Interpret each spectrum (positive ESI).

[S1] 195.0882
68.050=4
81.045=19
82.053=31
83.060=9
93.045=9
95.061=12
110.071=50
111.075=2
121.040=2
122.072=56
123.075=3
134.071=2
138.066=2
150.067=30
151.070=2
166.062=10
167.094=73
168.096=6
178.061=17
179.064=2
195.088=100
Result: The ion is C8H11N4O2+. Observed at 77 s.
Assigned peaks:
  m/z 195.088 C8H11N4O2+ (precursor)
  m/z 178.061 C8H8N3O2+ (loss of NH3)
  m/z 167.094 C7H11N4O+ (loss of CO)
  m/z 166.062 C7H8N3O2+ (loss of CH3N)
  m/z 150.067 C7H8N3O+ (loss of CH3NO)
  m/z 122.072 C6H8N3+ (loss of C2H3NO2)
  m/z 110.071 C5H8N3+ (loss of C3H3NO2)
  m/z 95.061 C5H7N2+
  m/z 93.045 C5H5N2+
  m/z 83.060 C4H7N2+
  m/z 81.045 C4H5N2+
  m/z 68.050 C4H6N+

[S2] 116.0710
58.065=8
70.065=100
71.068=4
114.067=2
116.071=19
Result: Proline, O=C(O)C1CCCN1; C5H9NO2, [M+H]+. No standard was run. Observed at 77 s.
Chance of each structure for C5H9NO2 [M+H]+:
  Proline, O=C(O)C1CCCN1, p=0.92
  other, p=0.08
Assigned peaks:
  m/z 70.065 C4H8N+ pyrrolinium (proline/pyrrolidine immonium)
  m/z 58.065 C3H8N+ (loss of C2H2O2)

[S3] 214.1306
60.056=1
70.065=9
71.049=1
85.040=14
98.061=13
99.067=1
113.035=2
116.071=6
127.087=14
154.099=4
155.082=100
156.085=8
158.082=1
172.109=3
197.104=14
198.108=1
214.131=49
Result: C8H16N5O2+; most likely C8H15N5O2 as [M+H]+. No structure assigned. Observed at 83 s.
Chance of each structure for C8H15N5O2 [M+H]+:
  2-[3-[(2S)-3,6-dioxopiperazin-2-yl]propyl]guanidine, NC(N)=NCCCC1NC(=O)CNC1=O, p=0.46
  other, p=0.54
Assigned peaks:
  m/z 214.131 C8H16N5O2+ (precursor)
  m/z 197.104 C8H13N4O2+ (loss of NH3)
  m/z 155.082 C7H11N2O2+ (loss of CH5N3)
  m/z 127.087 C6H11N2O+ (loss of C2H5N3O)
  m/z 116.071 C5H10NO2+ (loss of C3H6N4)
  m/z 98.061 C5H8NO+
  m/z 85.040 C3H5N2O+
  m/z 70.065 C4H8N+

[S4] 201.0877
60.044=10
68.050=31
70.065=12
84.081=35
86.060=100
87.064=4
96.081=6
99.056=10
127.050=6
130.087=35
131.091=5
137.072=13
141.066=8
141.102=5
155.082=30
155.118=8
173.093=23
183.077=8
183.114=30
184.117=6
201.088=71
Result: C8H13N2O4+; most likely C8H12N2O4 as [M+H]+. No structure assigned. Class: Carboxylic acids and derivatives. Observed at 84 s.
Chance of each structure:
  O=C1C(CO)N=C(O)C2CC(O)CN12 as [M+H]+, p=0.20
  Hydroxyprolyl-Serine, O=C(O)C(CO)NC(=O)C1CC(O)CN1 as [M+H-H2O]+, p=0.09
  O=C1C(CO)NC(=O)C2(O)CCCN12 as [M+H]+ (in silico), p=0.07
  NC1COC2CCC(C(=O)O)N2C1=O as [M+H]+, p=0.03
  other, p=0.61
Assigned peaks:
  m/z 201.088 C8H13N2O4+ (precursor)
  m/z 183.077 C8H11N2O3+ (loss of H2O)
  m/z 173.093 C7H13N2O3+ (loss of CO)
  m/z 155.082 C7H11N2O2+ (loss of CH2O2)
  m/z 141.066 C6H9N2O2+ (loss of C2H4O2)
  m/z 137.072 C7H9N2O+ (loss of CH2O2 + H2O)
  m/z 130.087 C6H12NO2+ (loss of C2HNO2)
  m/z 127.050 C5H7N2O2+ (loss of C3H6O2)
  m/z 99.056 C4H7N2O+
  m/z 96.081 C6H10N+
  m/z 86.060 C4H8NO+
  m/z 84.081 C5H10N+
  m/z 70.065 C4H8N+
  m/z 68.050 C4H6N+
  m/z 60.044 C2H6NO+

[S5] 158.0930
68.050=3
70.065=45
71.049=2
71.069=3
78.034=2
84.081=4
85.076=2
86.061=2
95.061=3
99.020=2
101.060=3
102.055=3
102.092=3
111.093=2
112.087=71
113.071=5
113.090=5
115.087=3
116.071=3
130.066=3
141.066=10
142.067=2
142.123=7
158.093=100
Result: C6H12N3O2+; most likely C6H11N3O2 as [M+H]+. No structure assigned. Observed at 85 s.
Chance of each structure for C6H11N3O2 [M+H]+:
  2-amino-5-(cyanoamino)pentanoic acid, N#CNCCCC(N)C(=O)O, p=0.30
  NC1=NCCCC(C(=O)O)N1, p=0.23
  2-amino-2-(propyliminomethylimino)acetic acid, CCCN=CN=C(N)C(=O)O, p=0.04
  other, p=0.43
Assigned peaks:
  m/z 158.093 C6H12N3O2+ (precursor)
  m/z 141.066 C6H9N2O2+ (loss of NH3)
  m/z 116.071 C5H10NO2+ (loss of CH2N2)
  m/z 113.071 C5H9N2O+ (loss of CH3NO)
  m/z 112.087 C5H10N3+ (loss of CH2O2)
  m/z 102.092 C5H12NO+ (loss of CN2O)
  m/z 102.055 C4H8NO2+ (loss of C2H4N2)
  m/z 95.061 C5H7N2+ (loss of CH5NO2)
  m/z 84.081 C5H10N+ (loss of CH2N2O2)
  m/z 70.065 C4H8N+ (loss of C2H4N2O2)
  m/z 68.050 C4H6N+ (loss of C2H6N2O2)

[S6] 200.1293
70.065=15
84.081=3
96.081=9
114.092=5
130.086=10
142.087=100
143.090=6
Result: C10H18NO3+; most likely C10H17NO3 as [M+H]+. No structure assigned. Observed at 100 s.
Chance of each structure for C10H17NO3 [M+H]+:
  CC(=O)CC(C)N1CCCC1C(=O)O, p=0.18
  other, p=0.82
Assigned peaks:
  m/z 142.087 C7H12NO2+ (loss of C3H6O)
  m/z 130.086 C6H12NO2+ (loss of C4H6O)
  m/z 114.092 C6H12NO+ (loss of C4H6O2)
  m/z 96.081 C6H10N+
  m/z 70.065 C4H8N+

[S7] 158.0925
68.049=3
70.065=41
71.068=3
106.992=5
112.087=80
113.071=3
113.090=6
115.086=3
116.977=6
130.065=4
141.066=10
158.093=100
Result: C6H12N3O2+; most likely C6H11N3O2 as [M+H]+. No structure assigned. Observed at 113 s.
Chance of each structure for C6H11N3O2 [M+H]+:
  2-amino-5-(cyanoamino)pentanoic acid, N#CNCCCC(N)C(=O)O, p=0.30
  NC1=NCCCC(C(=O)O)N1, p=0.23
  2-amino-2-(propyliminomethylimino)acetic acid, CCCN=CN=C(N)C(=O)O, p=0.04
  other, p=0.43
Assigned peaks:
  m/z 158.093 C6H12N3O2+ (precursor)
  m/z 141.066 C6H9N2O2+ (loss of NH3)
  m/z 115.086 C5H11N2O+ (loss of HNCO)
  m/z 113.071 C5H9N2O+ (loss of CH3NO)
  m/z 112.087 C5H10N3+ (loss of CH2O2)
  m/z 70.065 C4H8N+ (loss of C2H4N2O2)

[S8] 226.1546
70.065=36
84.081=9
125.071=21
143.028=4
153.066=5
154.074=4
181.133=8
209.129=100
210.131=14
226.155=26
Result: C11H20N3O2+; most likely C11H19N3O2 as [M+H]+. No structure assigned. Observed at 149 s.
Chance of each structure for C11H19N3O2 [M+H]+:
  NCCCCC1NC(=O)C2CCCN2C1=O, p=0.30
  other, p=0.70
Assigned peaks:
  m/z 226.155 C11H20N3O2+ (precursor)
  m/z 209.129 C11H17N2O2+ (loss of NH3)
  m/z 181.133 C10H17N2O+ (loss of CH3NO)
  m/z 153.066 C7H9N2O2+ (loss of C4H11N)
  m/z 125.071 C6H9N2O+
  m/z 84.081 C5H10N+
  m/z 70.065 C4H8N+

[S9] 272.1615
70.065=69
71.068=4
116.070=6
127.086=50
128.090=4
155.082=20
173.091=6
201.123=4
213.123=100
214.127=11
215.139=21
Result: C12H22N3O4+; most likely C12H21N3O4 as [M+H]+. No structure assigned. Observed at 243 s.
Chance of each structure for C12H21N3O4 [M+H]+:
  Gly-Pro-Val, CC(C)C(NC(=O)C1CCCN1C(=O)CN)C(=O)O, p=0.28
  other, p=0.72
Assigned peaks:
  m/z 215.139 C10H19N2O3+ (loss of C2H3NO)
  m/z 213.123 C10H17N2O3+ (loss of C2H5NO)
  m/z 201.123 C9H17N2O3+ (loss of C3H5NO)
  m/z 173.091 C7H13N2O3+ (loss of C5H9NO)
  m/z 155.082 C7H11N2O2+
  m/z 127.086 C6H11N2O+
  m/z 116.070 C5H10NO2+
  m/z 70.065 C4H8N+

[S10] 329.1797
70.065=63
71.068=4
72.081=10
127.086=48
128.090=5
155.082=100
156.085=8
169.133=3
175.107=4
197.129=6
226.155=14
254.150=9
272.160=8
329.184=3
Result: C14H25N4O5+; most likely C14H24N4O5 as [M+H]+. No structure assigned. Class: Polypeptides. Observed at 247 s.
Chance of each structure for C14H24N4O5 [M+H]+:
  CC(C)C(NC(=O)C1CCCN1C(=O)CN)C(=O)NCC(=O)O (in silico), p=0.20
  other, p=0.80
Assigned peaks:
  m/z 329.184 C14H25N4O5+ (precursor)
  m/z 272.160 C12H22N3O4+ (loss of C2H3NO)
  m/z 254.150 C12H20N3O3+ (loss of C2H5NO2)
  m/z 226.155 C11H20N3O2+
  m/z 197.129 C10H17N2O2+
  m/z 175.107 C7H15N2O3+
  m/z 155.082 C7H11N2O2+
  m/z 127.086 C6H11N2O+
  m/z 72.081 C4H10N+
  m/z 70.065 C4H8N+

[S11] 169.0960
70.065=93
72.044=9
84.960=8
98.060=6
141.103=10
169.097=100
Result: C8H13N2O2+; most likely C8H12N2O2 as [M+H]+. No structure assigned. Observed at 269 s.
Chance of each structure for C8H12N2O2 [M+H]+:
  Cyclo(-Ala-Pro), CC1N=C(O)C2CCCN2C1=O, p=0.35
  CN1CC(=O)N2CCCC2C1=O, p=0.06
  other, p=0.59
Assigned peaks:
  m/z 169.097 C8H13N2O2+ (precursor)
  m/z 141.103 C7H13N2O+ (loss of CO)
  m/z 98.060 C5H8NO+ (loss of C3H5NO)
  m/z 72.044 C3H6NO+ (loss of C5H7NO)
  m/z 70.065 C4H8N+ (loss of C4H5NO2)

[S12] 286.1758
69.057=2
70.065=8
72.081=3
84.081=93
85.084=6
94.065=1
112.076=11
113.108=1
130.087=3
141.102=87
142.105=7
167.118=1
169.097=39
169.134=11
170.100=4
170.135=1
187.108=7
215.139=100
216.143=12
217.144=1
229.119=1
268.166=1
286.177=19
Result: C13H24N3O4+; most likely C13H23N3O4 as [M+H]+. No structure assigned. Class: Carboxylic acids and derivatives. Observed at 317 s.
Assigned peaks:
  m/z 286.177 C13H24N3O4+ (precursor)
  m/z 215.139 C10H19N2O3+ (loss of C3H5NO)
  m/z 187.108 C8H15N2O3+ (loss of C5H9NO)
  m/z 169.134 C9H17N2O+
  m/z 169.097 C8H13N2O2+
  m/z 141.102 C7H13N2O+
  m/z 112.076 C6H10NO+
  m/z 84.081 C5H10N+
  m/z 70.065 C4H8N+

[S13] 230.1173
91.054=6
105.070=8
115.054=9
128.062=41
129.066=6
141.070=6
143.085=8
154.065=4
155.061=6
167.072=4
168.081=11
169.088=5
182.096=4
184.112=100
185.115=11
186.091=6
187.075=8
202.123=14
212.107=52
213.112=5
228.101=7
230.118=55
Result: The ion is C14H16NO2+. Observed at 335 s.
Assigned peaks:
  m/z 230.118 C14H16NO2+ (precursor)
  m/z 212.107 C14H14NO+ (loss of H2O)
  m/z 202.123 C13H16NO+ (loss of CO)
  m/z 187.075 C12H11O2+ (loss of C2H5N)
  m/z 186.091 C12H12NO+ (loss of C2H4O)
  m/z 184.112 C13H14N+ (loss of CH2O2)
  m/z 168.081 C12H10N+ (loss of C2H6O2)
  m/z 143.085 C11H11+ (loss of C3H5NO2)
  m/z 141.070 C11H9+ (loss of C3H7NO2)
  m/z 128.062 C10H8+•
  m/z 115.054 C9H7+
  m/z 105.070 C8H9+
  m/z 91.054 C7H7+

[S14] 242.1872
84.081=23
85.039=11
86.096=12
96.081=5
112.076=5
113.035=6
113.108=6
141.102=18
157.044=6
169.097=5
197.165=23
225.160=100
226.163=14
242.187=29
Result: C12H24N3O2+; most likely C12H23N3O2 as [M+H]+. No structure assigned. Observed at 338 s.
Chance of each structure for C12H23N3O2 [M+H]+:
  3-(4-aminobutyl)-6-(2-methylpropyl)piperazine-2,5-dione, CC(C)CC1NC(=O)C(CCCCN)NC1=O, p=0.40
  3-(4-aminobutyl)-6-[(2S)-butan-2-yl]piperazine-2,5-dione, CCC(C)C1NC(=O)C(CCCCN)NC1=O (in silico), p=0.10
  other, p=0.50
Assigned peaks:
  m/z 242.187 C12H24N3O2+ (precursor)
  m/z 225.160 C12H21N2O2+ (loss of NH3)
  m/z 197.165 C11H21N2O+ (loss of CH3NO)
  m/z 169.097 C8H13N2O2+ (loss of C4H11N)
  m/z 141.102 C7H13N2O+
  m/z 113.108 C6H13N2+
  m/z 113.035 C4H5N2O2+
  m/z 112.076 C6H10NO+
  m/z 96.081 C6H10N+
  m/z 86.096 C5H12N+
  m/z 85.039 C3H5N2O+
  m/z 84.081 C5H10N+

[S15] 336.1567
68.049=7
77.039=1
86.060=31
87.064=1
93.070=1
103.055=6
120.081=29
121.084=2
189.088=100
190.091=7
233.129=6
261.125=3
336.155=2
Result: C16H22N3O5+; most likely C16H21N3O5 as [M+H]+. No structure assigned. Class: Carboxylic acids and derivatives. Observed at 353 s.
Chance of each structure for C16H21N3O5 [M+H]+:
  NC(Cc1ccccc1)C(=O)N1CC(O)CC1C(=O)NCC(=O)O (in silico), p=0.22
  other, p=0.78
Assigned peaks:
  m/z 336.155 C16H22N3O5+ (precursor)
  m/z 233.129 C13H17N2O2+
  m/z 189.088 C7H13N2O4+
  m/z 120.081 C8H10N+
  m/z 103.055 C8H7+
  m/z 86.060 C4H8NO+
  m/z 68.049 C4H6N+

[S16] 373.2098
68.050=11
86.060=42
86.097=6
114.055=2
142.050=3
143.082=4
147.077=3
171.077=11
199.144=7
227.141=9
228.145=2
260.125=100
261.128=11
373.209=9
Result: C16H29N4O6+; most likely C16H28N4O6 as [M+H]+. No structure assigned. Observed at 358 s.
Assigned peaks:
  m/z 373.209 C16H29N4O6+ (precursor)
  m/z 199.144 C10H19N2O2+
  m/z 171.077 C7H11N2O3+
  m/z 143.082 C6H11N2O2+
  m/z 86.097 C5H12N+
  m/z 86.060 C4H8NO+
  m/z 68.050 C4H6N+

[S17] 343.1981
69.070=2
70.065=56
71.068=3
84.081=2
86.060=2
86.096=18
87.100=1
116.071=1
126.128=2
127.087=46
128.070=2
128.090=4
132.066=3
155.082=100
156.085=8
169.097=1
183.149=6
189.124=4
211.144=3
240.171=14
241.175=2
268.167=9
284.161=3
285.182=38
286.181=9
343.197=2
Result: C15H27N4O5+; most likely C15H26N4O5 as [M+H]+. No structure assigned. Class: Polypeptides. Observed at 361 s.
Assigned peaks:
  m/z 343.197 C15H27N4O5+ (precursor)
  m/z 285.182 C14H25N2O4+ (loss of CH2N2O)
  m/z 240.171 C12H22N3O2+
  m/z 189.124 C8H17N2O3+
  m/z 183.149 C10H19N2O+
  m/z 155.082 C7H11N2O2+
  m/z 127.087 C6H11N2O+
  m/z 86.096 C5H12N+
  m/z 70.065 C4H8N+

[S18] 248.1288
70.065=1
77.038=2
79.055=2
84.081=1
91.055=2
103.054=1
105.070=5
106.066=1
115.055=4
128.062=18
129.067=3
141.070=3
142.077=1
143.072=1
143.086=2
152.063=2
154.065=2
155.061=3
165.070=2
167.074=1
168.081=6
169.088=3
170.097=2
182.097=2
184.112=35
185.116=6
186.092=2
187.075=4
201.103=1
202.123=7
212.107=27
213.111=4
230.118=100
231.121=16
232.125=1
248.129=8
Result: C14H18NO3+; most likely C14H17NO3 as [M+H]+. No structure assigned. Observed at 366 s.
Assigned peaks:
  m/z 248.129 C14H18NO3+ (precursor)
  m/z 230.118 C14H16NO2+ (loss of H2O)
  m/z 212.107 C14H14NO+ (loss of 2 H2O)
  m/z 202.123 C13H16NO+ (loss of CH2O2)
  m/z 184.112 C13H14N+ (loss of CH2O2 + H2O)
  m/z 168.081 C12H10N+ (loss of C2H8O3)
  m/z 128.062 C10H8+•
  m/z 115.055 C9H7+
  m/z 105.070 C8H9+

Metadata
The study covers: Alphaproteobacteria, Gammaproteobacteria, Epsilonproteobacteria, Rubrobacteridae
Instrument: maXis
Study design: Sixty difficult-to-grow marine and terrestrial bacterial strains from four phyla were cultivated and their intracellular metabolomes profiled by LC-MS/MS. The aim was to compare metabolic potential across strains and phyla and pre-select promising producers of novel natural products. The design has one extract per strain and no treatment groups.
Run details: material: bacterial cells; method: C18 reversed phase, positive ESI, maXis QToF; extract: acetone extract of biomass
Dataset: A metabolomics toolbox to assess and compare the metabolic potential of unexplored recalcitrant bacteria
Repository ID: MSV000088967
